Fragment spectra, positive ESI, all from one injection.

spec = Spectrum(id=1, selected_ion_mz=144.0652, ce=53, precursor_charge="1+", m_z=[103.0393, 85.0286, 58.0656, 84.0810, 57.0340, 113.0296], rel_int=[100, 60, 27, 19, 19, 6], ion=["C4H7O3+", "C4H5O2+", "C3H8N+", "", "C3H5O+", ""])
Call: Composition C6H10NO3+; not identified further. Another ion of the same compound would help confirm this. Confidence 0.98. It comes off at 661 s.

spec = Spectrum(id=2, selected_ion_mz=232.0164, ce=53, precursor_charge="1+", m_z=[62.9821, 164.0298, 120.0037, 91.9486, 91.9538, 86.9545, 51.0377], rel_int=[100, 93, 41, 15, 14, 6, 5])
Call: No annotation. It comes off at 680 s.

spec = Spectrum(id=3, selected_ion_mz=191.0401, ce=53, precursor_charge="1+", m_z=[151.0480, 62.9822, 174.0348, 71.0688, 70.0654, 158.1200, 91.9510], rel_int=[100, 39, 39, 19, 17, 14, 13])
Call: Not annotated. It comes off at 719 s.

spec = Spectrum(id=4, selected_ion_mz=113.1071, ce=53, precursor_charge="1+", m_z=[113.1077, 84.0810, 56.0499, 70.0654, 58.0656, 84.0684, 72.0811, 68.0497, 108.9952, 51.9386], rel_int=[100, 6, 4, 3, 3, 2, 2, 1, 1, 1], ion=["C6H13N2+ (precursor)", "C5H10N+", "C3H6N+", "C4H8N+", "C3H8N+", "", "", "", "", ""])
Call: Level 2: 1,4-Diazabicyclo[2.2.2]octane | C6H12N2 | [M+H]+ | C1CN2CCN1CC2. Belongs to Organoheterocyclic compounds > Diazinanes. It comes off at 726 s.

spec = Spectrum(id=5, selected_ion_mz=106.0497, ce=53, precursor_charge="1+", m_z=[60.0449, 88.0396, 106.0502], rel_int=[100, 12, 4], ion=["C2H6NO+", "C3H6NO2+", "C3H8NO3+ (precursor)"])
Call: C3H7NO3, seen as [M+H]+; assigned to SERINE, NC(CO)C(=O)O. Likely class: Carboxylic acids and derivatives. Confidence 0.92. It comes off at 728 s.
Possible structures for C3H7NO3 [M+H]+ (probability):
- SERINE, NC(CO)C(=O)O: 92%
- other: 8%

spec = Spectrum(id=6, selected_ion_mz=113.1071, ce=53, precursor_charge="1+", m_z=[113.1076, 70.0654, 84.0811, 91.9521, 56.0501], rel_int=[100, 7, 6, 5, 5], ion=["C6H13N2+ (precursor)", "C4H8N+", "C5H10N+", "", "C3H6N+"])
Call: Ion C6H13N2+, likely [M+H]+ of C6H12N2; structure open. Confidence 0.94. It comes off at 755 s.

spec = Spectrum(id=7, selected_ion_mz=114.0548, ce=53, precursor_charge="1+", m_z=[70.0655, 71.0687, 68.0498, 86.0716, 90.0811, 97.0473], rel_int=[100, 29, 9, 7, 4, 3], ion=["C4H8N+", "", "C4H6N+", "", "", ""])
Call: Ion C5H8NO2+, likely [M+H]+ of C5H7NO2; structure open. Confidence 0.96. It comes off at 765 s.
Possible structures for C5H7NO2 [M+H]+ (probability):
- 3,4-Dihydro-2H-pyrrole-5-carboxylic acid, O=C(O)C1=NCCC1: 24%
- 6-oxa-1-azabicyclo[3.2.0]heptan-7-one, O=C1OC2CCCN12: 5%
- other: 71%

spec = Spectrum(id=8, selected_ion_mz=276.1183, ce=53, precursor_charge="1+", m_z=[84.0447, 130.0503, 56.0500, 147.0767, 276.1198], rel_int=[100, 21, 20, 12, 6], ion=["C4H6NO+", "C5H8NO3+", "", "C5H11N2O3+", "C10H18N3O6+ (precursor)"])
Call: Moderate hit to gamma-Glutamylglutamine, NC(=O)CCC(NC(=O)CCC(N)C(=O)O)C(=O)O; C10H17N3O6 as [M+H]+. The formula is firmer than the structure. Belongs to Carboxylic acids and derivatives. It comes off at 778 s.

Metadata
Source: Rattus norvegicus
Instrument: Thermo Q Exactive Orbitrap
Health: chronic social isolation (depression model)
Material: serum
Dose: 15 mg/kg/day
Treatment: fluoxetine
Time: 3 weeks treatment
Run details: chromatography: HILIC; SeQuant ZIC-HILIC (150 x 2.1mm,5um)
Title: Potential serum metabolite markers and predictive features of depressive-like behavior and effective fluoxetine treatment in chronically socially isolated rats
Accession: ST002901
